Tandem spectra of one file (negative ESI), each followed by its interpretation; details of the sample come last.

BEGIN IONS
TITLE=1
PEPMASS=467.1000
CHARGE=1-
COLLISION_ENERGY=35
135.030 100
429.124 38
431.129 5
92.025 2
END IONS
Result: No confident match or formula. Observed at 4.2 min.

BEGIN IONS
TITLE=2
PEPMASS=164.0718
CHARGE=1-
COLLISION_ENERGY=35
147.044 100 C9H7O2- (loss of NH3)
164.071 61 C9H10NO2- precursor
72.009 21 C2H2NO2- (loss of C7H8)
91.055 3
103.055 2
END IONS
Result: [M-H]- of C9H11NO2: Phenylalanine, NC(Cc1ccccc1)C(=O)O. Likely class: Carboxylic acids and derivatives. Observed at 4.4 min.
Candidates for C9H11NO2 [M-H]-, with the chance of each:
  Phenylalanine, NC(Cc1ccccc1)C(=O)O 97%
  not listed 3%

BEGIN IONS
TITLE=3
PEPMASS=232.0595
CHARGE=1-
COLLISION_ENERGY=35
164.071 100 C9H10NO2- (loss of CHNaO2)
147.044 46 C9H7O2- (loss of CH4NNaO2)
72.009 7 C2H2NO2-
129.936 2
END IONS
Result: [M-H+HCOONa]- of C9H11NO2: Phenylalanine, NC(Cc1ccccc1)C(=O)O. Likely class: Carboxylic acids and derivatives. Another ion of the same compound would help confirm this. Observed at 4.4 min.

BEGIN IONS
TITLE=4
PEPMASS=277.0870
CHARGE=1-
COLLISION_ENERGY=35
128.035 100 C5H6NO3-
148.043 37 C5H10NO2S-
259.075 19 C10H15N2O4S- (loss of H2O)
241.064 15 C10H13N2O3S- (loss of 2 H2O)
167.082 12 C8H11N2O2-
277.085 5 C10H17N2O5S- precursor
215.085 4 C9H15N2O2S- (loss of CH2O3)
149.071 3 C8H9N2O-
211.071 3 C9H11N2O4- (loss of CH6OS)
197.074 2 C9H13N2OS- (loss of CH4O4)
END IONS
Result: [M-H]-, C10H18N2O5S, CSCCC(NC(=O)CCC(N)C(=O)O)C(=O)O, gamma-Glutamylmethionine [level 2]. Class: Organic acids and derivatives / Carboxylic acids and derivatives. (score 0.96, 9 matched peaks). Observed at 4.5 min.

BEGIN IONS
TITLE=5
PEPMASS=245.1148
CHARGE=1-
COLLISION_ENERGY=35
128.035 100 C5H6NO3-
116.071 80 C5H10NO2-
209.092 14 C10H13N2O3- (loss of 2 H2O)
227.103 10 C10H15N2O4- (loss of H2O)
183.113 9 C9H15N2O2- (loss of CH2O3)
245.113 7 C10H17N2O5- precursor
165.102 5 C9H13N2O- (loss of CH4O4)
78.958 3
END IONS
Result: Ion formula C10H17N2O5-; adduct and structure open. Likely class: Carboxylic acids and derivatives. Observed at 4.5 min.

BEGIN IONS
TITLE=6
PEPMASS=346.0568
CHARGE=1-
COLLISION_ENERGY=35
211.000 100 C5H8O7P-
134.046 33 C5H4N5-
78.958 30 O3P-
151.025 10 C5H3N4O2-
346.054 9 C10H13N5O7P- precursor
96.969 8 H2O4P-
283.067 7
99.008 4
120.969 4
END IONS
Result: Ion formula C10H13N5O7P-; adduct and structure open. Likely class: Purine nucleotides. Observed at 4.5 min.

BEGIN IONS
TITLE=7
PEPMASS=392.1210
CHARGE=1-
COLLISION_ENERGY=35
87.008 100 C3H3O3-
170.045 20 C7H8NO4-
98.060 18 C5H8NO-
78.958 2
END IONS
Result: Likely formula C15H23NO11 ([M-H]-, ion C15H22NO11-). Likely class: Organooxygen compounds. Observed at 4.7 min.
Candidates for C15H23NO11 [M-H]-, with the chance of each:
  CC(=O)NC1C(O)CC(O)(C(=O)O)OC1C(O)C(COC(C)=O)OC(C)=O 18%
  CC(=O)NC1C(O)CC(O)(C(=O)O)OC1C(OC(C)=O)C(O)COC(C)=O 12%
  CC(=O)NC(C(O)CC(=O)C(=O)O)C(O)C(OC(C)=O)C(O)COC(C)=O 3%
  not listed 67%

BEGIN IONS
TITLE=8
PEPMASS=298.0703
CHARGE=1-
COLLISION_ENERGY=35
78.958 100 O3P-
298.068 54 C9H17NO8P- precursor
96.969 43 H2O4P-
207.831 6
154.050 4
135.901 3
91.911 3
216.145 3
217.994 3
60.993 2
END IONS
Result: Ion formula C9H17NO8P-; adduct and structure open. Observed at 4.8 min.

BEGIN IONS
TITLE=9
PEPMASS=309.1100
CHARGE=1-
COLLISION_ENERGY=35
128.035 100 C5H6NO3-
180.066 53 C9H10NO3-
127.051 19 C5H7N2O2-
291.097 17 C14H15N2O5- (loss of H2O)
163.039 14 C9H7O3-
167.045 14 C7H7N2O3-
309.109 10 C14H17N2O6- precursor
119.049 7 C8H7O-
146.081 7
247.108 4 C13H15N2O3- (loss of CH2O3)
123.055 4 C6H7N2O-
109.040 3 C5H5N2O-
185.056 2 C7H9N2O4-
141.066 2 C6H9N2O2-
END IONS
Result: Neutral formula C14H18N2O6 ([M-H]-); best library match Glutamyltyrosine, SMILES NC(CCC(O)=NC(Cc1ccc(O)cc1)C(=O)O)C(=O)O. Class: Organic acids and derivatives > Carboxylic acids and derivatives. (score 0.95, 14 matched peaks). Observed at 4.9 min.

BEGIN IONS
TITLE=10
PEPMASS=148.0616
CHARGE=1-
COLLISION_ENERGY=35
120.066 100 C4H10NO3- (loss of CO)
70.029 52 C3H4NO- (loss of C2H6O3)
72.045 15 C3H6NO- (loss of C2H4O3)
118.143 11
58.945 11
67.986 9
113.086 9
END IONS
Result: Likely formula C5H11NO4 ([M-H]-, ion C5H10NO4-). Observed at 4.9 min.
Candidates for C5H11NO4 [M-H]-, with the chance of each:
  N-[1,3-dihydroxy-2-(hydroxymethyl)propan-2-yl]formamide, O=CNC(CO)(CO)CO 29%
  N-(2,3,4-trihydroxybutyl)formamide, O=CNCC(O)C(O)CO 4%
  N-(1,3,4-trihydroxybutan-2-yl)formamide, O=CNC(CO)C(O)CO 4%
  not listed 63%

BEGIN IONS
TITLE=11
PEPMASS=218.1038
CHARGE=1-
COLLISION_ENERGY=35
88.040 100 C3H6NO2-
146.081 55 C6H12NO3- (loss of C3H4O2)
218.102 28 C9H16NO5- precursor
99.045 8 C5H7O2-
END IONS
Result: [M-H]- of C9H17NO5: pantothenic acid, CC(C)(CO)C(O)C(=O)NCCC(=O)O. Likely class: Organooxygen compounds. Observed at 5.1 min.
Candidates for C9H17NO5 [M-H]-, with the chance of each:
  pantothenic acid, CC(C)(CO)C(O)C(=O)NCCC(=O)O 97%
  not listed 3%

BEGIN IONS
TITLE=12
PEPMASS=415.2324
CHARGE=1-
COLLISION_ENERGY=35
415.229 100 C17H31N6O6- precursor
385.219 48 C16H29N6O5- (loss of CH2O)
131.082 44 C5H11N2O2-
173.103 32 C6H13N4O2-
343.197 13 C15H27N4O5- (loss of C2H4N2O)
257.197 12 C12H25N4O2-
397.218 9 C17H29N6O5- (loss of H2O)
200.176 6 C10H22N3O-
373.207 4 C16H29N4O6- (loss of CH2N2)
299.222 4
244.165 3 C11H22N3O3-
286.187 3 C12H24N5O3-
152.071 3 C8H10NO2-
156.077 3 C6H10N3O2-
END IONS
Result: Likely formula C17H32N6O6 ([M-H]-, ion C17H31N6O6-). Likely class: Polypeptides. Observed at 5.2 min.

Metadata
Sample origin: Homo sapiens
Instrument: Thermo Fusion Tribrid Orbitrap
Run details: clinical group: non-IBD control; treatment: none (non-IBD control); material: colon biopsy; factor: Control; sample source: Biopsy; chromatography: Reversed phase; ACQUITY UPLC CSH C18 (100 x 1 mm, 1.7 um)
Study: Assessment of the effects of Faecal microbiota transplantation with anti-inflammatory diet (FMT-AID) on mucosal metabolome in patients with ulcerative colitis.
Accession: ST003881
